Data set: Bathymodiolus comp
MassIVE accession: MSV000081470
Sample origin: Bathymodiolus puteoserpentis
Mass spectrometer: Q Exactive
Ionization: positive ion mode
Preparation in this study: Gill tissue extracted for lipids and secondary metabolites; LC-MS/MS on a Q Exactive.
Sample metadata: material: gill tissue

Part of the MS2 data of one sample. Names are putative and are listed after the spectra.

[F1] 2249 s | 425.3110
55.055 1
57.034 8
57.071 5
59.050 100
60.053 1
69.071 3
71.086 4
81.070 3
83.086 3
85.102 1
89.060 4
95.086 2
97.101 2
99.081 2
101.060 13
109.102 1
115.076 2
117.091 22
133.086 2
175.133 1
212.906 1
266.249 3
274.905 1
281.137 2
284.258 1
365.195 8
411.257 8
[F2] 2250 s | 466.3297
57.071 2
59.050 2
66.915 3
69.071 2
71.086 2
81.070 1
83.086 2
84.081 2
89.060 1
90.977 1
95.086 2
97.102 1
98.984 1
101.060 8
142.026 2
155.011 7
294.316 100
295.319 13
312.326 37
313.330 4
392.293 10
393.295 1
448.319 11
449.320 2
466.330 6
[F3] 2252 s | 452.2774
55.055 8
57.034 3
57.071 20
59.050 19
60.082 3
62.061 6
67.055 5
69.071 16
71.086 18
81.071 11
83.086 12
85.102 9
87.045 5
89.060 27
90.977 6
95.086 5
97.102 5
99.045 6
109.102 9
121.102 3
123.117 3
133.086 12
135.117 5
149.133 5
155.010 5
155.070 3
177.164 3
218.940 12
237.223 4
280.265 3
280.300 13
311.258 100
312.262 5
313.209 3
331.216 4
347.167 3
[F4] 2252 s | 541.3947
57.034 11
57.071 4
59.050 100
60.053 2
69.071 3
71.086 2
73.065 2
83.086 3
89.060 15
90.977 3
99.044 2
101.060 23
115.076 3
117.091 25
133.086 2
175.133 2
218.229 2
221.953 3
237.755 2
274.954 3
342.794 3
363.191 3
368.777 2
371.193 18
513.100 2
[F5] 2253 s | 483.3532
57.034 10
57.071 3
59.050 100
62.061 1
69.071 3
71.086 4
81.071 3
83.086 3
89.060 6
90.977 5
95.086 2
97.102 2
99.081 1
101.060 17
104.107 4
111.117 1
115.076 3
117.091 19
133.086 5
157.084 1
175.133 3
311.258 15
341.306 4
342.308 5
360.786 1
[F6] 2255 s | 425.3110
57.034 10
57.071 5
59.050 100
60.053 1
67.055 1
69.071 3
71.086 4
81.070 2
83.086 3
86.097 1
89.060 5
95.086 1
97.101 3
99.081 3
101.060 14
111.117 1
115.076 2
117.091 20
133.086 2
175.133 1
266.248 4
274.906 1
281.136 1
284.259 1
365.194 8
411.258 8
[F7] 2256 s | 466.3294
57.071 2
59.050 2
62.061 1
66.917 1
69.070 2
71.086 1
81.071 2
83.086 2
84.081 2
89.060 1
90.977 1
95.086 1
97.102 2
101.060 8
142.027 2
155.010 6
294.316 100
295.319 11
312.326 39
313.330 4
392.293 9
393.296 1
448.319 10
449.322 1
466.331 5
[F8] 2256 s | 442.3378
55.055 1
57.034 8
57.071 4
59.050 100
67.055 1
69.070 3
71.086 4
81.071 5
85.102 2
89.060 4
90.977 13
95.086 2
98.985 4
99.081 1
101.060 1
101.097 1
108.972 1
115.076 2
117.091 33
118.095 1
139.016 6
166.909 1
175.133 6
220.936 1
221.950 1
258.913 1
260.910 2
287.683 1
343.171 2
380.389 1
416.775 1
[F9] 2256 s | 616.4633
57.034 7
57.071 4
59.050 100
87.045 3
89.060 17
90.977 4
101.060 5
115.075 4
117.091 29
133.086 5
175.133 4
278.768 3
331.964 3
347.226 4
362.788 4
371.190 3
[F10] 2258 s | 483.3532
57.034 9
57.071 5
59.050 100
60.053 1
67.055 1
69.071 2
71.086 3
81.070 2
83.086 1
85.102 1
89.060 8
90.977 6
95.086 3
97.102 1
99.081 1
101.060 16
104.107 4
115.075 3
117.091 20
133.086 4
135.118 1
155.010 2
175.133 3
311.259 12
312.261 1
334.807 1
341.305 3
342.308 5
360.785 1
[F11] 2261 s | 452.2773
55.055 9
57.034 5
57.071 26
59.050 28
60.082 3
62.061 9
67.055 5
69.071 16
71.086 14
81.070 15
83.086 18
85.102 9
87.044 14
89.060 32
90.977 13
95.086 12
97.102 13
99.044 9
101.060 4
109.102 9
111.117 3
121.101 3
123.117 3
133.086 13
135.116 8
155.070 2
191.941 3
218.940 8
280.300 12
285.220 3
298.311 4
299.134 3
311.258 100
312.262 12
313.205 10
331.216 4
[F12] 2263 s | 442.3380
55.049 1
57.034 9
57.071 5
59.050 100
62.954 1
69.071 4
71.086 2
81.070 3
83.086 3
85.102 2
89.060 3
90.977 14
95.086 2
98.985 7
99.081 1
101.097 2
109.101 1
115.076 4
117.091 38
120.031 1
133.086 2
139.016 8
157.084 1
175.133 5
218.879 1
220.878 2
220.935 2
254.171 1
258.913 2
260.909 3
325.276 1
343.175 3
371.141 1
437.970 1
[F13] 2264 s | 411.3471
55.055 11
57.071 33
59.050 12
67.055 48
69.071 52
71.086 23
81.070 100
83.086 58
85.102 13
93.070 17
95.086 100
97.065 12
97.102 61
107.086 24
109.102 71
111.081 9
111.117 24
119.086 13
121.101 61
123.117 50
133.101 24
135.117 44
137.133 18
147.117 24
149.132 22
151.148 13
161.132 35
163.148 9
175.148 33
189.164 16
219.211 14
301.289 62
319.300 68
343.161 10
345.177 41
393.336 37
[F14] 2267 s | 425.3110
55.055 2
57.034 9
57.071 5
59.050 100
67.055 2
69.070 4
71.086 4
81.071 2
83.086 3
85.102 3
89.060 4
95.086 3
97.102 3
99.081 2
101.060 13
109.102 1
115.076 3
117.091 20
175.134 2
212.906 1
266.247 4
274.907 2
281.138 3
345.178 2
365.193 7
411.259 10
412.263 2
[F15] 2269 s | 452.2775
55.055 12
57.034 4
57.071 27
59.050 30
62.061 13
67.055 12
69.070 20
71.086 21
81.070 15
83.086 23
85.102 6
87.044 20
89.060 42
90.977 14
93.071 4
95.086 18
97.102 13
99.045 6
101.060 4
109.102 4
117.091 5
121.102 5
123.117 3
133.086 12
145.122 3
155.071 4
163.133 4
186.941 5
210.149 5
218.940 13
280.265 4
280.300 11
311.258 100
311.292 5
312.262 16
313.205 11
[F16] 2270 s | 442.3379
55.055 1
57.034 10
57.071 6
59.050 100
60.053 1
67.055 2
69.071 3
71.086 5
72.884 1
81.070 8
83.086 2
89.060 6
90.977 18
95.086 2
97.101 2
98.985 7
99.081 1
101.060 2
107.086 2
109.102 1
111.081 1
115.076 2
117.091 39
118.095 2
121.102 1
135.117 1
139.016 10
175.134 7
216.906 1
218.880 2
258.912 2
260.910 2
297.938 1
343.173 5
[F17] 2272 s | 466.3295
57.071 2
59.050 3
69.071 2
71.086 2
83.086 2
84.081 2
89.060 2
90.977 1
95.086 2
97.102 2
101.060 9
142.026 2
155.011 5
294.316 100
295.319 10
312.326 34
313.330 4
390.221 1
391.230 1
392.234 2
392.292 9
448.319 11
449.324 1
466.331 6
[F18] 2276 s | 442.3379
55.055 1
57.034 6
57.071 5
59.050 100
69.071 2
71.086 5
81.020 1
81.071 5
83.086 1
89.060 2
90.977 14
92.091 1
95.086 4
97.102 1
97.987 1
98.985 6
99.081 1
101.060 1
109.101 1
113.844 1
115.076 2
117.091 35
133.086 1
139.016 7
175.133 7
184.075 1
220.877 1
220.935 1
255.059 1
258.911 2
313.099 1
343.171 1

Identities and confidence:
F1 (425.3110): Fragments: 117.091 C6H13O2+, 89.060 C4H9O2+, 59.050 C3H7O+, 57.034 C3H5O+. Tentative: PPG (7) (C21H44O8, [M+H]+), CC(O)COC(C)COC(C)COC(C)COC(C)COC(C)COC(C)CO, or a close isomer. Compound class: Organic oxygen compounds / Organooxygen compounds.
F2 (466.3297): Fragment formulas: 448.319 C23H47NO5P+, 392.293 C20H43NO4P+, 312.326 C20H42NO+, 294.316 C20H40N+. C23H49NO6P+; most likely C23H48NO6P as [M+H]+. No structure assigned. Class: Glycerophospholipids.
F3 (452.2774): LPE 16:1, C21H42NO7P, [M+H]+; lysophosphatidylethanolamine by its class-specific fragments. The chain is known only by its carbons and double bonds.
F4 (541.3947): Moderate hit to PPG (9), CC(O)COC(C)COC(C)COC(C)COC(C)COC(C)COC(C)COC(C)COC(C)CO; C27H56O10 as [M+H]+. The formula is firmer than the structure. Class: Organic oxygen compounds > Organooxygen compounds.
F5 (483.3532): Formula C24H50O9, ion [M+H]+. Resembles PPG (8) (CC(O)COC(C)COC(C)COC(C)COC(C)COC(C)COC(C)COC(C)CO) but not peak for peak; possibly an isomer. Compound class: Organooxygen compounds.
F6 (425.3110): [M+H]+ of C21H44O8. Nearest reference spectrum PPG (7), CC(O)COC(C)COC(C)COC(C)COC(C)COC(C)COC(C)CO; the fit is partial, so an isomer is as likely. Compound class: Organic oxygen compounds > Organooxygen compounds.
F7 (466.3294): C23H49NO6P+; most likely C23H48NO6P as [M+H]+. No structure assigned. Class: Glycerophospholipids.
F8 (442.3378): PPG (7), CC(O)COC(C)COC(C)COC(C)COC(C)COC(C)COC(C)CO or a close isomer (C21H44O8, [M+NH4]+). Class: Organooxygen compounds.
Ranked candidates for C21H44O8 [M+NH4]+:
  34% PPG (7), CC(O)COC(C)COC(C)COC(C)COC(C)COC(C)COC(C)CO
  6% CC(O)COCC(C)OCC(C)OCC(C)OCC(C)OCC(C)OCC(C)O
  60% not listed
F9 (616.4633): PPG (10), CC(O)COC(C)COC(C)COC(C)COC(C)COC(C)COC(C)COC(C)COC(C)COC(C)CO or a close isomer (C30H62O11, [M+NH4]+). Class: Organooxygen compounds.
Ranked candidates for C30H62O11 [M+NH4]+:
  39% PPG (10), CC(O)COC(C)COC(C)COC(C)COC(C)COC(C)COC(C)COC(C)COC(C)COC(C)CO
  6% CC(O)COC(C)COC(C)COC(C)COC(C)COCC(C)OCC(C)OCC(C)OCC(C)OCC(C)O
  55% not listed
F10 (483.3532): C24H50O9, [M+H]+: PPG (8) or an isomer (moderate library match). CC(CO)OCC(C)OCC(C)OCC(C)OCC(C)OCC(C)OCC(C)OCC(C)O. (Organooxygen compounds)
F11 (452.2773): Fragments are those of a lysophosphatidylethanolamine. Mass fits LPE 16:1, C21H42NO7P, as [M+H]+.
F12 (442.3380): PPG (7), CC(O)COC(C)COC(C)COC(C)COC(C)COC(C)COC(C)CO or a close isomer (C21H44O8, [M+NH4]+). Class: Organooxygen compounds.
Ranked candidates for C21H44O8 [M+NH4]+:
  34% PPG (7), CC(O)COC(C)COC(C)COC(C)COC(C)COC(C)COC(C)CO
  6% CC(O)COCC(C)OCC(C)OCC(C)OCC(C)OCC(C)OCC(C)O
  60% not listed
F13 (411.3471): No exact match. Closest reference: MG 18:1 ([M+H]+ 357.2999), shifted by +54.0470 (+C4H6). Likely C25H46O4, observed as [M+H]+. The scaffold is a hypothesis.
F14 (425.3110): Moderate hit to PPG (7), CC(O)COC(C)COC(C)COC(C)COC(C)COC(C)COC(C)CO; C21H44O8 as [M+H]+. The formula is firmer than the structure. Belongs to Organic oxygen compounds > Organooxygen compounds.
F15 (452.2775): [M+H]+ of LPE 16:1, C21H42NO7P (rule-based lipid annotation). The chain is known only by its carbons and double bonds.
F16 (442.3379): PPG (7), CC(O)COC(C)COC(C)COC(C)COC(C)COC(C)COC(C)CO or a close isomer (C21H44O8, [M+NH4]+). Class: Organooxygen compounds.
Ranked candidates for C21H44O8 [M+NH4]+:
  34% PPG (7), CC(O)COC(C)COC(C)COC(C)COC(C)COC(C)COC(C)CO
  6% CC(O)COCC(C)OCC(C)OCC(C)OCC(C)OCC(C)OCC(C)O
  60% not listed
F17 (466.3295): C23H49NO6P+; most likely C23H48NO6P as [M+H]+. No structure assigned. Class: Glycerophospholipids.
F18 (442.3379): PPG (7), CC(O)COC(C)COC(C)COC(C)COC(C)COC(C)COC(C)CO or a close isomer (C21H44O8, [M+NH4]+). Class: Organooxygen compounds.
Ranked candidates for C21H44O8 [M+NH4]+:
  34% PPG (7), CC(O)COC(C)COC(C)COC(C)COC(C)COC(C)COC(C)CO
  6% CC(O)COCC(C)OCC(C)OCC(C)OCC(C)OCC(C)OCC(C)O
  60% not listed
